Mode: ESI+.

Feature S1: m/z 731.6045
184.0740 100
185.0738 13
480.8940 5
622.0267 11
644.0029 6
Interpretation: Fragments are those of a sphingomyelin. Mass fits SM 36:1;O2, C41H83N2O6P, as [M+H]+. Observed at 5.6 min.

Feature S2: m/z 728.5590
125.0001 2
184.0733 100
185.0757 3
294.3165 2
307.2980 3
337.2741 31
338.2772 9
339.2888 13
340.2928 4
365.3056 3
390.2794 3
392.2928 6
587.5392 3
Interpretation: Composition C41H79NO7P+; not identified further. Observed at 10.0 min.
Peak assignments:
  337.2741: C21H37O3+
  339.2888: C21H39O3+
  392.2928: C20H43NO4P+

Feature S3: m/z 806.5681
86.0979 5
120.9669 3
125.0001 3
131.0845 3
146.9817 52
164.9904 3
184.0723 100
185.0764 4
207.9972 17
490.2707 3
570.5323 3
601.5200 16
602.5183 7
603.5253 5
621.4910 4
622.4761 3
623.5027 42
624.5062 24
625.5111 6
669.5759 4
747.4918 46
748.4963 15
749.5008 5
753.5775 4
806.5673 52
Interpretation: Composition C46H81NO8P+; not identified further. Observed at 7.5 min.
Peak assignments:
  601.5200: C39H69O4+
  806.5673: C46H81NO8P+ (precursor)

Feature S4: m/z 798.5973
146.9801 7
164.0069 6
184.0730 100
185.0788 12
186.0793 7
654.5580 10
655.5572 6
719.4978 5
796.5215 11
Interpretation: Ion C45H85NO8P+, likely [M+H]+ of C45H84NO8P; structure open. Class: Glycerophospholipids. Observed at 7.2 min.
Peak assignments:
  654.5580: C39H77NO4P+

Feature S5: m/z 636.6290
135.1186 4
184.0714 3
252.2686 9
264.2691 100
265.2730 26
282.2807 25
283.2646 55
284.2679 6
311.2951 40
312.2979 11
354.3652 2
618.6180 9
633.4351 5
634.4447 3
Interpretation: Lipid: Cer 18:1;O2/23:0 (C41H81NO3, [M+H]+). Double-bond positions are not determined. Observed at 10.4 min.
Peak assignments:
  252.2686: C17H34N+
  264.2691: C18H34N+
  311.2951: C20H39O2+
  618.6180: C41H80NO2+

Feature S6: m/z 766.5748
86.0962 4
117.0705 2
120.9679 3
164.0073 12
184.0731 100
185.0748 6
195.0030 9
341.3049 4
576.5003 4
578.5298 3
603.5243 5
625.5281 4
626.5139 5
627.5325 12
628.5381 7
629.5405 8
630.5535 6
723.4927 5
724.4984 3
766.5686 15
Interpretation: Lipid: PC O-36:5 (C44H80NO7P, [M+H]+). Sum composition; the individual chains are not resolved. Observed at 7.0 min.
Peak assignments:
  576.5003: C36H66NO4+
  627.5325: C41H71O4+
  766.5686: C44H81NO7P+ (precursor)

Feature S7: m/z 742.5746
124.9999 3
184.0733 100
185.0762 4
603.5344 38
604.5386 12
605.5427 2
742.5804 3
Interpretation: Lipid: PC O-34:3 (C42H80NO7P, [M+H]+). Sum composition; the individual chains are not resolved. Observed at 8.5 min.
Peak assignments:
  603.5344: C39H71O4+
  742.5804: C42H81NO7P+ (precursor)

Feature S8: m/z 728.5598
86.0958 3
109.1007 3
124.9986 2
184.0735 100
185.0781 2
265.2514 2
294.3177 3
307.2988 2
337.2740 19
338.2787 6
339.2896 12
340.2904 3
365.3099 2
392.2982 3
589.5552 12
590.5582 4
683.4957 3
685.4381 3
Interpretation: Composition C41H79NO7P+; not identified further. Observed at 10.6 min.
Peak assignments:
  337.2740: C21H37O3+
  339.2896: C21H39O3+
  589.5552: C39H73O3+

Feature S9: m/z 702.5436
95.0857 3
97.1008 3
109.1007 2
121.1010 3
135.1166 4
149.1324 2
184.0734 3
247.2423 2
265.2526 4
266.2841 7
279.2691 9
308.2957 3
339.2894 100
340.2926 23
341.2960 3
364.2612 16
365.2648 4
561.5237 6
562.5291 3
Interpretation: Ion C39H77NO7P+, likely [M+H]+ of C39H76NO7P; structure open. Observed at 9.0 min.
Peak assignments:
  135.1166: C10H15+
  265.2526: C18H33O+
  266.2841: C18H36N+
  279.2691: C19H35O+
  339.2894: C21H39O3+
  364.2612: C18H39NO4P+
  561.5237: C37H69O3+

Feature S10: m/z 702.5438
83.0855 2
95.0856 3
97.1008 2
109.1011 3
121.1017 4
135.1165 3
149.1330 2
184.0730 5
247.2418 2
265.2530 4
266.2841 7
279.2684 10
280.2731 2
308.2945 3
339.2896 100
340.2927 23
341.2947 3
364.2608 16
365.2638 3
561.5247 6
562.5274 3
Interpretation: Composition C39H77NO7P+; not identified further. Observed at 8.5 min.
Peak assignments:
  266.2841: C18H36N+
  279.2684: C19H35O+
  339.2896: C21H39O3+
  364.2608: C18H39NO4P+
  561.5247: C37H69O3+

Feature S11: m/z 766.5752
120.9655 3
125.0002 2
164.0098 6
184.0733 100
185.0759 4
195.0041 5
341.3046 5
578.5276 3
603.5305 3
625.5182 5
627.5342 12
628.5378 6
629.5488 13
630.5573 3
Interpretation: [M+H]+ of PC O-36:5, C44H80NO7P (rule-based lipid annotation). Only the total of carbons and double bonds is known. Observed at 7.4 min.
Peak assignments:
  164.0098: C4H7NO4P+
  341.3046: C21H41O3+
  627.5342: C41H71O4+
  629.5488: C41H73O4+

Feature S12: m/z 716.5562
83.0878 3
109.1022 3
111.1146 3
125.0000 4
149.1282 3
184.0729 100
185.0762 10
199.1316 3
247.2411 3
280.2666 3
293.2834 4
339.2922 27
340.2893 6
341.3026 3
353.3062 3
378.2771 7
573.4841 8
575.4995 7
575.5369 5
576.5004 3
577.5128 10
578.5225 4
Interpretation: [M+H]+ of PC O-32:2, C40H78NO7P (rule-based lipid annotation). Sum composition; the individual chains are not resolved. Observed at 10.3 min.
Peak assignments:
  293.2834: C20H37O+
  339.2922: C24H37N+•
  378.2771: C19H41NO4P+

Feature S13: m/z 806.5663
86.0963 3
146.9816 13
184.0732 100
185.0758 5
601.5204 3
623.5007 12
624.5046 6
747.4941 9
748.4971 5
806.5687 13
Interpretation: Ion C46H81NO8P+, likely [M+H]+ of C46H80NO8P; structure open. Observed at 8.9 min.
Peak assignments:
  623.5007: C34H72O7P+
  747.4941: C43H72O8P+
  806.5687: C46H81NO8P+ (precursor)

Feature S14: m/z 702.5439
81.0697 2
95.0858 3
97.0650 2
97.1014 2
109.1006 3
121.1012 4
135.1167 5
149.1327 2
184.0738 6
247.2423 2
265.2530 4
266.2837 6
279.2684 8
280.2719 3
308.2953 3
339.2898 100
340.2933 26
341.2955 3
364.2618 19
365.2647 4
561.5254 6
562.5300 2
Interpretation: Composition C39H77NO7P+; not identified further. Class: Glycerophospholipids. Observed at 9.5 min.
Peak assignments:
  135.1167: C10H15+
  265.2530: C18H33O+
  266.2837: C18H36N+
  279.2684: C19H35O+
  339.2898: C21H39O3+
  364.2618: C18H39NO4P+
  561.5254: C37H69O3+

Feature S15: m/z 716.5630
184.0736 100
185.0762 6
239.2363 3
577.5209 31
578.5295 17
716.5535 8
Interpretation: [M+H]+ of PC O-32:2, C40H78NO7P (rule-based lipid annotation). Observed at 7.7 min.
Peak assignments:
  577.5209: C37H69O4+
  578.5295: C33H73NO4P+
  716.5535: C40H79NO7P+ (precursor)

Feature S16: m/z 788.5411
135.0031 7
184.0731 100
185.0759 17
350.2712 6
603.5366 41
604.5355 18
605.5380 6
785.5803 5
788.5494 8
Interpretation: [M+H]+ of PS 36:2, C42H78NO10P (rule-based lipid annotation). Observed at 6.1 min.
Peak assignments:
  603.5366: C39H71O4+
  788.5494: C42H79NO10P+ (precursor)

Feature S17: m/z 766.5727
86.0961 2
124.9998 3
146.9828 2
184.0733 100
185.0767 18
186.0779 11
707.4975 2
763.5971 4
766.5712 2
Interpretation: Composition C44H81NO7P+; not identified further. Observed at 10.4 min.

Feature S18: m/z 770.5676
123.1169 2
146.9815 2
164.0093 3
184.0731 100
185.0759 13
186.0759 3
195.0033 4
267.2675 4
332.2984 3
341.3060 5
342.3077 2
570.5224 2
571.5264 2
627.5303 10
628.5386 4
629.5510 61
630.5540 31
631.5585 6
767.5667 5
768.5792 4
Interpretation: Composition C43H81NO8P+; not identified further. Class: Glycerophospholipids. Observed at 8.1 min.
Peak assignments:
  341.3060: C21H41O3+
  629.5510: C41H73O4+

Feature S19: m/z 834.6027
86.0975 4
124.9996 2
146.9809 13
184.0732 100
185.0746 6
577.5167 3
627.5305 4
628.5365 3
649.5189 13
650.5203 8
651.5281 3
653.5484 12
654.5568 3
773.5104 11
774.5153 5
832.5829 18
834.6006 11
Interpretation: Lipid PC 40:6 (C48H84NO8P, [M+H]+); chains and positions are not fixed. Observed at 8.7 min.

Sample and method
Acquired on: maXis
Sample: blank injection
Extract: ethanol
Method: C18 RP-UPLC, Bruker maXis Impact QTOF
Material: food
Title: ONR - Human Diet - QTOF
Tags: food
